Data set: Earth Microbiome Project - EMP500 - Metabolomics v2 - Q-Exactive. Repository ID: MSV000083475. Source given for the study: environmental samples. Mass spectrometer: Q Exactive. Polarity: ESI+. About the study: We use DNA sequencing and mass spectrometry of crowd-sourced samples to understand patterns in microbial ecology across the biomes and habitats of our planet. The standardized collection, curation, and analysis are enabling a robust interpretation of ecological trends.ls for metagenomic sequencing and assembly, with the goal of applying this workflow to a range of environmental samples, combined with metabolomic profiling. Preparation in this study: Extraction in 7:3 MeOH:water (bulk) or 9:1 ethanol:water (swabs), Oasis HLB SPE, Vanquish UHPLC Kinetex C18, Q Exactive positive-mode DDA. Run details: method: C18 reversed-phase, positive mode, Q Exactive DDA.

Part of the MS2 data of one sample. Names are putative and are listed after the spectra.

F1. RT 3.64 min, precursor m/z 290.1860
strong (>30%): 109.076 [C6H9N2+] 246.196 [C15H24N3+ (loss of CO2)]
medium (5-30%): 97.076 [C5H9N2+] 150.128 [C10H16N+] 290.183 [precursor]
weak (<5%): 67.054 68.049 81.070 94.065 95.085 107.085 136.061 176.117 188.143 244.153 272.146 272.173 272.203
F2. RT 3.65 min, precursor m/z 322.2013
strong (>30%): 304.191 [C18H26NO3+ (loss of H2O)] 322.202 [precursor]
medium (5-30%): 70.065 [C4H8N+] 162.091 [C10H12NO+] 276.195 [C17H26NO2+ (loss of CH2O2)] 286.180 [C18H24NO2+ (loss of 2 H2O)]
weak (<5%): 105.034 [C7H5O+] 106.037 128.018 134.096 150.092 166.072 178.086 220.116 220.134 247.133 258.186 260.202
F3. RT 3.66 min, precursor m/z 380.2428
strong (>30%): 362.232 [C21H32NO4+ (loss of H2O)]
medium (5-30%): 326.211 [C21H28NO2+ (loss of 3 H2O)] 344.222 [C21H30NO3+ (loss of 2 H2O)] 380.243 [precursor]
weak (<5%): 70.065 147.044 221.141 316.227

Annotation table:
F1 (290.1860): Likely formula C16H23N3O2 ([M+H]+, ion C16H24N3O2+).
F2 (322.2013): The ion is C18H28NO4+. Confidence 0.98.
F3 (380.2428): The ion is C21H34NO5+.
